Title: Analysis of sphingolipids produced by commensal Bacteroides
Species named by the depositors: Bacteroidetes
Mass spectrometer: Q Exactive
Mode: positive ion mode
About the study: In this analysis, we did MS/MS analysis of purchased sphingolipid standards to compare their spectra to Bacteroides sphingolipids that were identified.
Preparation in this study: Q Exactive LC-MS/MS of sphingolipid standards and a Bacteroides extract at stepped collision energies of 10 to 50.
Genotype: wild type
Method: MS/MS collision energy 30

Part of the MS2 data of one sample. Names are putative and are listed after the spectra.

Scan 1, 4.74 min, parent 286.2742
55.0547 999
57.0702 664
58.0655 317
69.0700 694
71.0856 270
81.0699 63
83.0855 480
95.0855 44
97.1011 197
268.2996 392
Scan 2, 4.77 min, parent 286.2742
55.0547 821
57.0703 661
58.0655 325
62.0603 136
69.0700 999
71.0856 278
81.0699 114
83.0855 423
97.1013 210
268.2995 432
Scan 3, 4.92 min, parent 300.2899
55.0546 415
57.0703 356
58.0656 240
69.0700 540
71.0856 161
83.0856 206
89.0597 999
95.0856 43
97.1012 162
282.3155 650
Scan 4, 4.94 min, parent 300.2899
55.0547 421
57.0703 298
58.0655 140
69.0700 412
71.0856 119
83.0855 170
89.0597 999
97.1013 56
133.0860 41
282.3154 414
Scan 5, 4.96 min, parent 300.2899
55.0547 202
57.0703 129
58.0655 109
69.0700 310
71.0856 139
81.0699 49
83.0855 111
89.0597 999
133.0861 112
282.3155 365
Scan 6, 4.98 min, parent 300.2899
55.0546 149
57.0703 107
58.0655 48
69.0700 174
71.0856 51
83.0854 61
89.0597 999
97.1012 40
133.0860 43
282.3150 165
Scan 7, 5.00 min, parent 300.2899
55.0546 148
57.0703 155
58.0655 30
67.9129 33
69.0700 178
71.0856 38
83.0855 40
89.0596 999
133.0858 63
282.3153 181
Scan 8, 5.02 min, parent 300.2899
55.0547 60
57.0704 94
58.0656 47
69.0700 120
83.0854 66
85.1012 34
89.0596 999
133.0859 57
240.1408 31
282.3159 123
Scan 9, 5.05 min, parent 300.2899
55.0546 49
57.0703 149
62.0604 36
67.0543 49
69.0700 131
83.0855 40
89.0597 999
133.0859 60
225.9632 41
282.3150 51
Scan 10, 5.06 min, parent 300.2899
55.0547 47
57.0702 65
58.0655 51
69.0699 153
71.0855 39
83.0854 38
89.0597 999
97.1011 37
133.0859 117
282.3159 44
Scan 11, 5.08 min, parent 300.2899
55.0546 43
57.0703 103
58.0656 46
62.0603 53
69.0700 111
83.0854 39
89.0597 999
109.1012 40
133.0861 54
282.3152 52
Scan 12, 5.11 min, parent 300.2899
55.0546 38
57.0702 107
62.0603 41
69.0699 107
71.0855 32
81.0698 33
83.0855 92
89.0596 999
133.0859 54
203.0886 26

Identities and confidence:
1 (286.2742): C17H36NO2+; most likely C17H35NO2 as [M+H]+. No structure assigned.
Peak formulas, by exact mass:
- 55.0547 C4H7+
- 57.0702 C4H9+
- 58.0655 C3H8N+
- 69.0700 C5H9+
- 71.0856 C5H11+
- 81.0699 C6H9+
- 83.0855 C6H11+
- 95.0855 C7H11+
- 97.1011 C7H13+
2 (286.2742): C17H36NO2+; most likely C17H35NO2 as [M+H]+. No structure assigned.
Peak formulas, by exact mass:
- 55.0547 C4H7+
- 57.0703 C4H9+
- 58.0655 C3H8N+
- 62.0603 C2H8NO+
- 69.0700 C5H9+
- 71.0856 C5H11+
- 81.0699 C6H9+
- 83.0855 C6H11+
- 97.1013 C7H13+
3 (300.2899): Ion formula C18H38NO2+; adduct and structure open. (p = 0.99).
Peak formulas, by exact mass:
- 55.0546 C4H7+
- 57.0703 C4H9+
- 58.0656 C3H8N+
- 69.0700 C5H9+
- 71.0856 C5H11+
- 83.0856 C6H11+
- 95.0856 C7H11+
- 97.1012 C7H13+
4 (300.2899): Ion formula C18H38NO2+; adduct and structure open. (p = 0.98).
Peak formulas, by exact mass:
- 55.0547 C4H7+
- 57.0703 C4H9+
- 58.0655 C3H8N+
- 69.0700 C5H9+
- 71.0856 C5H11+
- 83.0855 C6H11+
- 97.1013 C7H13+
Chance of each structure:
- 3-dehydro-sphinganine, CCCCCCCCCCCCCCCC(=O)C(N)CO as [M+H]+ (6%)
- N,N-bis(hydroxymethyl)hexadecan-1-amine oxide, CCCCCCCCCCCCCCCC[N+]([O-])(CO)CO as [M+H-H2O]+ (4%)
- none of these (90%)
5 (300.2899): Ion formula C18H38NO2+; adduct and structure open.
Peak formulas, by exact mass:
- 55.0547 C4H7+
- 57.0703 C4H9+
- 58.0655 C3H8N+
- 69.0700 C5H9+
- 71.0856 C5H11+
- 81.0699 C6H9+
- 83.0855 C6H11+
Chance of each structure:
- 3-dehydro-sphinganine, CCCCCCCCCCCCCCCC(=O)C(N)CO as [M+H]+ (6%)
- N,N-bis(hydroxymethyl)hexadecan-1-amine oxide, CCCCCCCCCCCCCCCC[N+]([O-])(CO)CO as [M+H-H2O]+ (4%)
- none of these (90%)
6 (300.2899): Ion formula C18H38NO2+; adduct and structure open.
Peak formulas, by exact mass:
- 55.0546 C4H7+
- 57.0703 C4H9+
- 58.0655 C3H8N+
- 69.0700 C5H9+
- 71.0856 C5H11+
- 83.0854 C6H11+
- 97.1012 C7H13+
7 (300.2899): Ion formula C18H38NO2+; adduct and structure open.
Peak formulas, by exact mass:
- 55.0546 C4H7+
- 57.0703 C4H9+
- 69.0700 C5H9+
8 (300.2899): Ion formula C18H38NO2+; adduct and structure open. (p = 0.98).
Peak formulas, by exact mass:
- 55.0547 C4H7+
- 57.0704 C4H9+
- 58.0656 C3H8N+
- 69.0700 C5H9+
- 83.0854 C6H11+
9 (300.2899): Ion formula C18H38NO2+; adduct and structure open. (p = 0.98).
Peak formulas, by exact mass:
- 55.0546 C4H7+
- 57.0703 C4H9+
- 67.0543 C5H7+
- 69.0700 C5H9+
- 83.0855 C6H11+
10 (300.2899): Ion formula C18H38NO2+; adduct and structure open.
Peak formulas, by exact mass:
- 55.0547 C4H7+
- 57.0702 C4H9+
- 58.0655 C3H8N+
- 69.0699 C5H9+
11 (300.2899): Ion formula C18H38NO2+; adduct and structure open. (p = 0.98).
Peak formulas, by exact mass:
- 55.0546 C4H7+
- 57.0703 C4H9+
- 58.0656 C3H8N+
- 62.0603 C2H8NO+
- 69.0700 C5H9+
12 (300.2899): Ion formula C18H38NO2+; adduct and structure open.
Peak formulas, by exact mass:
- 57.0702 C4H9+
- 62.0603 C2H8NO+
- 69.0699 C5H9+
- 83.0855 C6H11+
